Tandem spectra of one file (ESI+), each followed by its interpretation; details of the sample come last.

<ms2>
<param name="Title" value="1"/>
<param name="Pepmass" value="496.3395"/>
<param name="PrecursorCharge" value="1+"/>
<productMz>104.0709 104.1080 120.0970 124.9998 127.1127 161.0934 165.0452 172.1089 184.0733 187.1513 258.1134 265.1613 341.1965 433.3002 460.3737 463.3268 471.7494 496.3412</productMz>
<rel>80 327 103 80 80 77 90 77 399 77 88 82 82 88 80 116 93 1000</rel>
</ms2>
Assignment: LPC 16:0, C24H50NO7P, [M+H]+; lysophosphatidylcholine by its class-specific fragments. Retention time: 356 s.
Assigned peaks: 104.0709 C4H10NO2+; 104.1080 C5H14NO+; 124.9998 C2H6O4P+; 127.1127 C8H15O+; 184.0733 C5H15NO4P+; 265.1613 C19H21O+; 496.3412 C24H51NO7P+ precursor

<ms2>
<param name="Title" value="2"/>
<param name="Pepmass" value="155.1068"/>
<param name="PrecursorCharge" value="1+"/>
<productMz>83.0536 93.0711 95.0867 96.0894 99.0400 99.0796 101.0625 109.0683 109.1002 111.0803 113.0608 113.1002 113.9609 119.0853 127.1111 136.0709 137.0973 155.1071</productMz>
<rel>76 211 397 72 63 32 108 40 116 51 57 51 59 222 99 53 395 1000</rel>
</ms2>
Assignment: Composition C9H15O2+; not identified further. Estimated probability 1.00. Retention time: 213 s.
Assigned peaks: 93.0711 C7H9+ loss of C2H6O2; 95.0867 C7H11+ loss of C2H4O2; 99.0796 C6H11O+ loss of C3H4O; 109.1002 C8H13+ loss of CH2O2; 111.0803 C7H11O+ loss of C2H4O; 113.0608 C6H9O2+ loss of C3H6; 119.0853 C9H11+ loss of 2 H2O; 127.1111 C8H15O+ loss of CO; 137.0973 C9H13O+ loss of H2O; 155.1071 C9H15O2+ precursor

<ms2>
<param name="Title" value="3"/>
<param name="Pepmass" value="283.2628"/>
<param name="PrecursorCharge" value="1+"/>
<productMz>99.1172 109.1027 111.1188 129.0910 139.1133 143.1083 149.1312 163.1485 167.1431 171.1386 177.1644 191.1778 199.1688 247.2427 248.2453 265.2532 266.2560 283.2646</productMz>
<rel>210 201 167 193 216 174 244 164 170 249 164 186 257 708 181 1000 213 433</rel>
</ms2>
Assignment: Composition C18H35O2+; not identified further. Estimated probability 1.00. Retention time: 462 s.
Assigned peaks: 99.1172 C7H15+; 109.1027 C8H13+; 111.1188 C8H15+; 129.0910 C7H13O2+; 139.1133 C9H15O+; 143.1083 C8H15O2+; 149.1312 C11H17+; 167.1431 C11H19O+; 171.1386 C10H19O2+; 199.1688 C12H23O2+ loss of C6H12; 247.2427 C18H31+ loss of 2 H2O; 265.2532 C18H33O+ loss of H2O; 283.2646 C18H35O2+ precursor

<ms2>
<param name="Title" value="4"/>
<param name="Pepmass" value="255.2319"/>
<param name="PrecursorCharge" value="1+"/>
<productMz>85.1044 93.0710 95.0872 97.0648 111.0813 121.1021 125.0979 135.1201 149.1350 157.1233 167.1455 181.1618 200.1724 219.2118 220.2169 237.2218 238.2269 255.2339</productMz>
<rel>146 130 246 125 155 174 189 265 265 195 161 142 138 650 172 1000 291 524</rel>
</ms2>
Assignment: Composition C16H31O2+; not identified further. Estimated probability 1.00. Retention time: 430 s.
Assigned peaks: 93.0710 C7H9+; 95.0872 C7H11+; 97.0648 C6H9O+; 111.0813 C7H11O+; 121.1021 C9H13+; 125.0979 C8H13O+; 157.1233 C9H17O2+ loss of C7H14; 219.2118 C16H27+ loss of 2 H2O; 237.2218 C16H29O+ loss of H2O; 255.2339 C16H31O2+ precursor

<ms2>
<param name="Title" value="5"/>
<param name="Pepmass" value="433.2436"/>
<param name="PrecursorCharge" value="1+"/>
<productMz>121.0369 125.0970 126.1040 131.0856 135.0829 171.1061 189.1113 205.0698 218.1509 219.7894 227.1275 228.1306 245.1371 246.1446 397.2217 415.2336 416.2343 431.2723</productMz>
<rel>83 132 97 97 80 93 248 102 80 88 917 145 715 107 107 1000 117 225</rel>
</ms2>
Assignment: Ion formula probably C21H37O9+. Retention time: 259 s.
Assigned peaks: 125.0970 C8H13O+; 131.0856 C10H11+; 189.1113 C9H17O4+; 205.0698 C8H13O6+; 227.1275 C12H19O4+; 245.1371 C12H21O5+; 397.2217 C21H33O7+ loss of 2 H2O; 415.2336 C21H35O8+ loss of H2O

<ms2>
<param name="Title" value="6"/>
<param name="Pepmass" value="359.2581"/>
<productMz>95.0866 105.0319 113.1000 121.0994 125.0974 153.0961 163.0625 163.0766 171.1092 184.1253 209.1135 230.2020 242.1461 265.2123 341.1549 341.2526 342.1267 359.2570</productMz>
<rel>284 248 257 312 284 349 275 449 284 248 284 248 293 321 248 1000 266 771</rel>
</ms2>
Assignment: Not annotated. Retention time: 260 s.

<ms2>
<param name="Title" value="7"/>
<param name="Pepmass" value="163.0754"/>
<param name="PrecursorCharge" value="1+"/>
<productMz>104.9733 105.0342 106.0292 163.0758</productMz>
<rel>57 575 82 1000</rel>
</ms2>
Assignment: Composition C10H11O2+; not identified further. Possibly formed in the source. Estimated probability 0.95. Retention time: 366 s.
Assigned peaks: 105.0342 C7H5O+ loss of C3H6O; 163.0758 C10H11O2+ precursor

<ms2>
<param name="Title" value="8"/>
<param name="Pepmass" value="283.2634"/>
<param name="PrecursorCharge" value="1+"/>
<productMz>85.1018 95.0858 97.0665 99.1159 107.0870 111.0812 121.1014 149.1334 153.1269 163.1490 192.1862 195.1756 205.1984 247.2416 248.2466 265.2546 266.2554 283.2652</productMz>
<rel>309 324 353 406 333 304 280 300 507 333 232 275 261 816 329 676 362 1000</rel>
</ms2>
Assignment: Composition C18H35O2+; not identified further. Estimated probability 1.00. Retention time: 388 s.
Assigned peaks: 85.1018 C6H13+; 95.0858 C7H11+; 97.0665 C6H9O+; 99.1159 C7H15+; 107.0870 C8H11+; 111.0812 C7H11O+; 121.1014 C9H13+; 149.1334 C11H17+; 153.1269 C10H17O+; 195.1756 C13H23O+ loss of C5H12O; 247.2416 C18H31+ loss of 2 H2O; 265.2546 C18H33O+ loss of H2O; 283.2652 C18H35O2+ precursor

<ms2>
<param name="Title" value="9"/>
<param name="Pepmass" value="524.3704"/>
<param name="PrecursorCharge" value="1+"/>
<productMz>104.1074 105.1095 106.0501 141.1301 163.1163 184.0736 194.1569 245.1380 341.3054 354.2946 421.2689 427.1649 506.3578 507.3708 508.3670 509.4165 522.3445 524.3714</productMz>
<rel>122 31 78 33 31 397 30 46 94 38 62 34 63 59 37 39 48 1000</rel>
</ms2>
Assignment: Lipid: LPC 18:0 (C26H54NO7P, [M+H]+). Retention time: 391 s.
Assigned peaks: 104.1074 C5H14NO+; 106.0501 C3H8NO3+; 341.3054 C21H41O3+; 421.2689 C21H42O6P+; 506.3578 C26H53NO6P+ loss of H2O; 524.3714 C26H55NO7P+ precursor

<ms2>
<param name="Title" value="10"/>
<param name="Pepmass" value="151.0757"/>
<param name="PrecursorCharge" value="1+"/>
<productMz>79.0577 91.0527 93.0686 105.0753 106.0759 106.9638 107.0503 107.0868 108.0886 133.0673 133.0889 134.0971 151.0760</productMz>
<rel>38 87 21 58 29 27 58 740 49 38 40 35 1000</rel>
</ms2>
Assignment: Composition C9H11O2+; not identified further. Class: Benzene and substituted derivatives. Estimated probability 1.00. Retention time: 236 s.
Assigned peaks: 91.0527 C7H7+ loss of C2H4O2; 107.0503 C7H7O+ loss of C2H4O; 107.0868 C8H11+ loss of CO2; 151.0760 C9H11O2+ precursor

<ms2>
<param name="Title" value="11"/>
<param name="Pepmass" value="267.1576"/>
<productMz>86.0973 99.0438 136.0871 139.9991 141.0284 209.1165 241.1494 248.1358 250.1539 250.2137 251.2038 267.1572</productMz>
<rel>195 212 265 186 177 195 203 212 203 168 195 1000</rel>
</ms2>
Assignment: Unknown. Retention time: 215 s.

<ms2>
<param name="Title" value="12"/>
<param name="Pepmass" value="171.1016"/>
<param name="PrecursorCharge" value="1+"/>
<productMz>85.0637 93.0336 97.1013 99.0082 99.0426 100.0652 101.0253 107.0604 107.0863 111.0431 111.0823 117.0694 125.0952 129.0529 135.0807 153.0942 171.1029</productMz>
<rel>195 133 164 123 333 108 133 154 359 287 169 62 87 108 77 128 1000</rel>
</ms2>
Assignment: Composition C9H15O3+; not identified further. Estimated probability 1.00. Retention time: 243 s.
Assigned peaks: 85.0637 C5H9O+ loss of C4H6O2; 93.0336 C6H5O+ loss of C3H10O2; 97.1013 C7H13+ loss of C2H2O3; 99.0082 C4H3O3+ loss of C5H12; 99.0426 C5H7O2+ loss of C4H8O; 101.0253 C4H5O3+ loss of C5H10; 107.0863 C8H11+ loss of CH2O2 + H2O; 111.0431 C6H7O2+ loss of C3H8O; 111.0823 C7H11O+ loss of C2H4O2; 117.0694 C9H9+ loss of 3 H2O; 125.0952 C8H13O+ loss of CH2O2; 129.0529 C6H9O3+ loss of C3H6; 135.0807 C9H11O+ loss of 2 H2O; 171.1029 C9H15O3+ precursor

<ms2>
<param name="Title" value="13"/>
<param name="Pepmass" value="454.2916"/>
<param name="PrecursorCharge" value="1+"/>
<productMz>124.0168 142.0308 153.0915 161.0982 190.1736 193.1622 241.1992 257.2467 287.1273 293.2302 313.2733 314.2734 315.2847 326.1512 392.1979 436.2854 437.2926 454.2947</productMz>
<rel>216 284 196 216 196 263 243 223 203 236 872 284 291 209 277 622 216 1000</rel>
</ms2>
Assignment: Level 3: LPE 16:0 | C21H44NO7P | [M+H]+. The spectrum gives chain length, not branching or attachment site. Retention time: 349 s.
Assigned peaks: 153.0915 C9H13O2+; 257.2467 C16H33O2+; 287.1273 C10H24O7P+; 313.2733 C19H37O3+; 436.2854 C21H43NO6P+ loss of H2O; 454.2947 C21H45NO7P+ precursor

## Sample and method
Source given for the study: Homo sapiens
Instrument: maXis
Method: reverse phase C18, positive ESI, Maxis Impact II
Time: Week 11
Material: shirt swab
Title: Lululemon clothes study
MassIVE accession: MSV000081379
